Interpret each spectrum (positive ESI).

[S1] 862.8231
[309.3159,1.1%] [339.2912,3.8%] [401.3409,1.0%] [429.3742,19.9%][C29H49O2+] [480.3074,1.5%]
[561.5232,16.3%][C37H69O3+] [563.5421,46.8%][C37H71O3+] [563.7666,1.1%] [565.5564,82.1%][C37H73O3+] [575.5059,14.6%]
[577.5203,10.3%][C37H69O4+] [587.7068,1.1%] [589.5568,91.2%][C39H73O3+] [589.6955,1.1%] [591.5710,100.0%][C39H75O3+]
[603.5326,7.2%] [845.7973,20.2%][C55H105O5+ loss of NH3] [862.8242,97.8%][C55H108NO5+ (precursor)]
Annotation: Best ion formula, uncertain: C55H108NO5+. RT = 11.0 min

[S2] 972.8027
[203.1797,1.4%] [269.2305,1.9%] [287.2389,1.2%] [293.2274,1.8%] [311.2368,3.2%]
[337.2775,1.4%] [339.2934,1.7%] [341.3067,6.4%][C21H41O3+] [601.5239,3.3%] [601.6302,1.3%]
[603.5366,81.5%] [605.5460,1.1%] [623.5054,1.6%] [627.5367,24.1%] [647.5027,23.3%]
[649.5198,12.4%] [651.5372,17.2%] [671.5158,1.0%] [931.7799,11.9%] [948.7281,1.8%]
[948.8056,100.0%] [972.7885,25.2%]
Annotation: Ion formula C61H107NNaO6+; adduct and structure open. Another ion of the same compound would help confirm this. Estimated probability 0.95. RT = 10.3 min

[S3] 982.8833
[597.4876,2.5%] [599.5037,5.5%][C39H67O4+] [601.5201,1.1%] [605.5486,0.8%] [625.5217,1.2%]
[633.5806,3.2%][C41H77O4+] [653.5475,1.3%] [655.5667,1.4%] [661.6164,2.7%] [681.5789,3.6%]
[683.5938,3.9%] [685.6133,11.6%][C45H81O4+] [687.6281,3.2%][C45H83O4+] [709.6159,1.1%] [841.7619,2.4%]
[897.7869,8.2%] [923.8091,76.8%][C60H107O6+ loss of C3H9N] [965.8572,9.6%][C63H113O6+ loss of NH3] [982.8828,100.0%][C63H116NO6+ (precursor)]
Annotation: Best ion formula, uncertain: C63H116NO6+. RT = 10.9 min

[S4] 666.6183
[135.1167,1.2%] [147.1165,2.3%] [149.1323,1.2%] [161.1326,3.0%] [175.1470,1.5%]
[233.2260,1.3%] [243.2115,2.0%] [259.2420,1.5%] [273.2601,1.0%] [287.2740,1.3%]
[369.3529,100.0%][C27H45+] [563.5413,23.9%][C40H69N+•] [593.5510,12.4%] [617.1789,2.3%] [617.5523,78.4%]
[666.6193,16.9%][C45H80NO2+ (precursor)]
Annotation: Ion formula C45H80NO2+; adduct and structure open. Class: Steroids and steroid derivatives. Estimated probability 0.92. RT = 10.7 min

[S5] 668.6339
[147.1161,2.0%] [161.1321,2.2%] [175.1474,1.2%] [233.2262,1.0%] [243.2111,1.6%]
[259.2420,1.1%] [287.2745,1.1%] [368.1947,1.1%] [369.3525,100.0%][C27H45+] [537.5248,11.3%]
[619.5658,9.1%] [668.6356,23.8%][C45H82NO2+ (precursor)]
Annotation: CE 18:1, C45H78O2, [M+NH4]+; cholesteryl ester by its class-specific fragments. RT = 10.9 min

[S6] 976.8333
[203.1799,0.6%] [269.2272,0.6%] [287.2384,0.6%] [311.2383,1.0%][C22H31O+] [341.3062,0.8%][C21H41O3+]
[603.5347,0.9%][C39H71O4+] [627.5359,3.1%][C41H71O4+] [629.5512,3.2%][C41H73O4+] [631.5670,17.9%][C41H75O4+] [649.5200,4.4%][C43H69O4+]
[651.5343,0.6%] [653.5513,0.7%][C43H73O4+] [655.5681,7.1%][C43H75O4+] [675.5366,3.5%][C45H71O4+] [677.5515,4.1%][C45H73O4+]
[679.5676,0.9%][C45H75O4+] [894.7648,0.6%] [928.8245,0.8%] [959.8091,7.2%][C63H107O6+ loss of NH3] [967.8472,11.0%]
[973.7391,0.7%] [976.8352,100.0%][C63H110NO6+ (precursor)]
Annotation: Lipid: TG 60:8 (C63H106O6, [M+NH4]+). RT = 10.5 min

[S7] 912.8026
[245.2266,1.0%] [247.2427,1.3%] [263.2380,2.5%] [265.2539,4.3%][C18H33O+] [337.2752,1.1%]
[339.2901,2.8%] [575.5065,1.1%] [589.5213,1.6%] [599.5043,7.7%][C39H67O4+] [599.6198,1.1%]
[601.5201,100.0%][C39H69O4+] [603.5342,56.1%][C39H71O4+] [613.5209,3.1%] [615.5352,13.6%][C40H71O4+] [617.5502,1.8%]
[625.5206,1.3%] [883.7750,3.8%] [895.7767,6.4%][C58H103O6+ loss of NH3] [912.8047,54.2%][C58H106NO6+ (precursor)]
Annotation: Likely formula C58H102O6 ([M+NH4]+, ion C58H106NO6+). Class: Glycerolipids. Estimated probability 0.92. RT = 10.3 min

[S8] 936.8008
[287.2377,1.5%] [313.2592,2.4%] [551.5029,5.9%][C35H67O4+] [575.5030,4.2%][C37H67O4+] [577.5167,4.2%]
[589.5200,3.4%] [591.5359,11.6%][C38H71O4+] [599.5038,4.2%][C39H67O4+] [603.5394,5.0%] [615.5369,3.4%]
[625.5200,5.2%][C41H69O4+] [627.5447,1.6%] [637.5223,2.7%] [639.5331,2.0%] [649.5193,3.3%]
[651.5383,4.1%][C43H71O4+] [854.7277,4.5%][C54H96NO6+ loss of C6H10] [872.7710,6.0%][C55H102NO6+ loss of C5H4] [889.7681,2.3%] [907.7783,100.0%][C59H103O6+ loss of CH3N]
[919.7770,3.7%] [936.8047,72.9%][C60H106NO6+ (precursor)]
Annotation: Likely formula C60H102O6 ([M+NH4]+, ion C60H106NO6+). Class: Glycerolipids. Estimated probability 0.96. RT = 10.3 min

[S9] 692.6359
[135.1180,1.3%] [147.1159,2.1%] [149.1307,1.3%] [161.1316,2.6%] [175.1467,1.2%]
[189.1633,1.8%] [203.1791,1.5%] [229.1963,1.0%] [243.2114,2.7%] [257.2274,1.2%]
[259.2463,1.0%] [369.3524,100.0%][C27H45+] [561.5260,34.6%][C40H67N+•] [577.5187,1.3%] [587.5407,91.8%]
[692.6363,23.5%][C47H82NO2+ (precursor)]
Annotation: Ion formula C47H82NO2+; adduct and structure open. Class: Steroids and steroid derivatives. Estimated probability 1.00. RT = 10.7 min

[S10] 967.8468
[59.0640,7.5%] [577.5193,2.5%] [578.5231,7.3%] [579.5272,6.2%][C39H67N2O+] [600.5096,3.0%]
[601.5150,3.7%][C34H69N2O6+] [602.5214,2.3%] [603.5314,4.2%][C34H71N2O6+] [604.5422,5.3%] [605.5450,5.1%]
[626.5257,3.1%] [627.5289,5.8%] [628.5395,10.1%] [629.5454,13.8%][C36H73N2O6+] [630.5538,9.2%]
[631.5585,11.3%][C40H73NO4+•] [654.5545,5.7%] [655.5598,6.9%] [893.7869,1.6%] [911.8036,10.9%]
[928.8249,28.9%][C58H108N2O6+•] [967.8463,100.0%][C61H111N2O6+ (precursor)]
Annotation: Ion formula C61H111N2O6+; adduct and structure open. Another ion of the same compound would help confirm this. Estimated probability 0.95. RT = 10.5 min

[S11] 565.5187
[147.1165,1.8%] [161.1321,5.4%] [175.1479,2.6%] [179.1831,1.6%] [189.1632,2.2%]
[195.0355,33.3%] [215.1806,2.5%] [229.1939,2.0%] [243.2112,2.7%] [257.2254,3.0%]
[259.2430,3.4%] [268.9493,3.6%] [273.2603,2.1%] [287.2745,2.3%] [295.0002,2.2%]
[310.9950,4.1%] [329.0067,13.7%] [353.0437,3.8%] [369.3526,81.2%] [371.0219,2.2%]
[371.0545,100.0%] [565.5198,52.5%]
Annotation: No annotation. RT = 10.5 min

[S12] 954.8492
[315.2701,2.6%][C22H35O+] [339.2907,1.0%][C21H39O3+] [341.3065,1.5%][C21H41O3+] [601.5225,5.3%][C39H69O4+] [603.5387,3.6%][C39H71O4+]
[605.5529,20.7%][C39H73O4+] [607.5687,3.2%][C39H75O4+] [615.5368,2.0%][C40H71O4+] [617.5525,6.9%][C40H73O4+] [619.5685,5.8%][C40H75O4+]
[627.5359,1.6%][C41H71O4+] [631.5707,1.1%][C41H75O4+] [633.5825,3.6%][C41H77O4+] [653.5534,21.9%][C43H73O4+] [655.5687,13.6%][C43H75O4+]
[657.5844,2.0%][C43H77O4+] [681.5843,1.4%][C45H77O4+] [916.8400,7.0%][C58H110NO6+ loss of C3H2] [919.8132,1.5%][C61H107O5+ loss of H2O + NH3] [937.8273,18.1%][C61H109O6+ loss of NH3]
[951.8253,1.4%] [954.8527,100.0%][C61H112NO6+ (precursor)]
Annotation: Ion formula C61H112NO6+; adduct and structure open. Class: Glycerolipids. Estimated probability 1.00. RT = 10.7 min

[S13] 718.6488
[135.1167,1.3%] [147.1158,2.6%] [161.1319,2.7%] [175.1473,1.6%] [203.1787,1.2%]
[215.1789,1.3%] [233.2268,1.2%] [243.2104,1.8%] [257.2259,1.3%] [259.2423,1.3%]
[287.2735,1.4%] [369.3531,100.0%][C27H45+] [397.3834,2.2%] [579.5358,21.0%] [608.5709,48.9%]
[701.6252,1.1%] [718.6511,30.0%][C49H84NO2+ (precursor)]
Annotation: Lipid: CE 22:4 (C49H80O2, [M+NH4]+). RT = 10.8 min

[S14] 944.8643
[265.2529,2.2%] [267.2691,1.9%] [341.3065,1.7%] [573.4877,2.7%] [575.5051,1.8%]
[577.5175,7.5%] [579.5379,8.2%][C37H71O4+] [601.5208,11.3%][C39H69O4+] [603.5386,1.8%] [605.5516,93.5%][C39H73O4+]
[607.5679,50.8%][C39H75O4+] [617.5526,2.7%] [629.5518,2.7%] [633.5845,14.5%][C41H77O4+] [643.5695,2.4%]
[645.5818,13.1%][C42H77O4+] [647.5992,14.6%][C42H79O4+] [671.5965,2.3%] [673.6150,2.2%] [906.8528,1.9%]
[927.8425,2.7%] [944.8645,100.0%][C60H114NO6+ (precursor)]
Annotation: Likely formula C60H110O6 ([M+NH4]+, ion C60H114NO6+). Class: Glycerolipids. Estimated probability 0.92. RT = 11.0 min

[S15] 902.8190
[247.2420,3.1%] [263.2374,5.4%][C18H31O+] [265.2526,9.8%][C18H33O+] [339.2903,8.3%][C21H39O3+] [575.5034,24.8%][C37H67O4+]
[577.5189,11.8%][C37H69O4+] [601.5171,78.6%] [603.5328,100.0%] [604.3455,11.3%] [604.5706,14.8%][C39H74NO3+]
[604.7800,4.5%] [604.8087,3.8%] [604.9557,10.2%] [605.1469,23.1%] [605.3314,8.3%]
[605.5462,36.4%] [629.5496,33.2%][C41H73O4+] [855.7449,2.9%] [867.7811,5.4%][C57H103O5+ loss of H2O + NH3] [885.7919,39.2%][C57H105O6+ loss of NH3]
[899.9649,7.3%] [902.8175,52.8%][C57H108NO6+ (precursor)]
Annotation: triacylglycerol; TG 54:3; C57H104O6; [M+NH4]+. Only the total of carbons and double bonds is known. RT = 10.6 min

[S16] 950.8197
[313.2534,2.0%][C22H33O+] [315.2688,1.5%][C22H35O+] [337.2755,1.4%][C21H37O3+] [339.2901,2.3%][C21H39O3+] [575.5052,1.4%][C37H67O4+]
[577.5175,1.8%] [601.5206,15.1%][C39H69O4+] [603.5364,28.0%][C39H71O4+] [623.5041,3.1%][C41H67O4+] [625.5197,4.8%][C41H69O4+]
[627.5354,2.6%][C41H71O4+] [629.5502,6.2%][C41H73O4+] [649.5200,5.4%][C43H69O4+] [651.5365,25.9%][C43H71O4+] [653.5521,15.2%][C43H73O4+]
[677.5522,1.3%][C45H73O4+] [907.7701,2.0%] [915.7836,1.7%][C61H103O5+ loss of H2O + NH3] [924.8065,3.8%][C59H106NO6+ loss of C2H2] [933.7941,22.0%][C61H105O6+ loss of NH3]
[947.8054,1.5%] [950.8193,100.0%][C61H108NO6+ (precursor)]
Annotation: [M+NH4]+ of TG 58:7, C61H104O6 (rule-based lipid annotation). RT = 10.4 min

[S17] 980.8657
[599.5034,2.5%][C39H67O4+] [603.5347,2.5%][C39H71O4+] [605.5507,5.4%][C39H73O4+] [625.5204,1.7%][C41H69O4+] [627.5375,1.1%][C41H71O4+]
[631.5632,4.6%] [633.5834,5.0%][C41H77O4+] [643.5673,1.4%][C42H75O4+] [645.5839,4.6%][C42H77O4+] [651.5335,2.0%][C43H71O4+]
[653.5511,5.1%][C43H73O4+] [659.5985,5.9%][C43H79O4+] [679.5637,7.0%] [681.5831,4.3%][C45H77O4+] [683.5984,2.7%][C45H79O4+]
[707.6015,1.2%][C47H79O4+] [921.7955,2.5%][C60H105O6+ loss of C3H9N] [921.8444,3.4%] [925.8227,2.0%][C60H109O6+ loss of C3H5N] [942.8506,17.7%][C60H112NO6+ loss of C3H2]
[963.8400,10.4%][C63H111O6+ loss of NH3] [980.8680,100.0%][C63H114NO6+ (precursor)]
Annotation: Ion formula C63H114NO6+; adduct and structure open. Class: Glycerolipids. Estimated probability 0.99. RT = 10.8 min

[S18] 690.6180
[147.1160,1.4%] [149.1324,1.0%] [161.1330,1.7%] [175.1483,1.1%] [243.2104,1.1%]
[247.2419,1.4%] [265.2511,2.1%] [369.3524,67.3%][C27H45+] [603.5359,100.0%] [690.6181,10.5%][C47H80NO2+ (precursor)]
Annotation: cholesteryl ester; CE 20:4; C47H76O2; [M+NH4]+. RT = 10.6 min

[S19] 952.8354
[287.2366,0.6%] [295.2427,0.6%] [313.2534,1.6%][C22H33O+] [315.2694,1.0%][C22H35O+] [339.2894,1.1%][C21H39O3+]
[341.3060,1.1%][C21H41O3+] [577.5125,0.9%] [601.5201,0.7%][C39H69O4+] [603.5362,12.4%][C39H71O4+] [605.5513,12.3%][C39H73O4+]
[625.5211,2.3%][C41H69O4+] [631.5670,7.6%][C41H75O4+] [651.5370,15.9%][C43H71O4+] [653.5519,12.6%][C43H73O4+] [655.5671,5.4%][C43H75O4+]
[679.5680,1.2%][C45H75O4+] [916.8198,1.7%] [917.7942,1.2%][C61H105O5+ loss of H2O + NH3] [919.8345,8.2%] [935.8097,15.8%][C61H107O6+ loss of NH3]
[949.8210,1.3%] [952.8352,100.0%][C61H110NO6+ (precursor)]
Annotation: Ion formula C61H110NO6+; adduct and structure open. Class: Glycerolipids. Estimated probability 1.00. RT = 10.6 min

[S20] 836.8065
[184.0736,2.2%] [369.3533,6.2%][C27H45+] [448.9952,2.1%] [535.5139,1.3%] [537.5258,36.4%][C35H69O3+]
[549.4922,2.2%] [551.5048,6.9%][C35H67O4+] [563.5406,100.0%][C37H71O3+] [565.5562,7.1%][C37H73O3+] [577.5212,9.5%]
[591.5728,1.9%] [603.5421,1.9%] [643.0143,1.4%] [651.5316,1.5%] [673.5919,58.2%]
[744.5743,3.3%] [744.6675,2.7%] [761.5895,1.6%] [819.6236,2.8%] [819.7836,22.0%][C53H103O5+ loss of NH3]
[820.0461,1.9%] [836.8071,54.5%][C53H106NO5+ (precursor)]
Annotation: Best ion formula, uncertain: C53H106NO5+. RT = 10.9 min

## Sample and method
Species: Rattus norvegicus
Preparation in this study: Lipid extraction from supraspinatus muscle.
Health: rotator cuff tear
Setting: right shoulder
Material: supraspinatus muscle
Time: 10 days after surgery
Dataset: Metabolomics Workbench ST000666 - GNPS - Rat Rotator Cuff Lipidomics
Keywords: Metabolomics Workbench, ST000666, MS analysis
MassIVE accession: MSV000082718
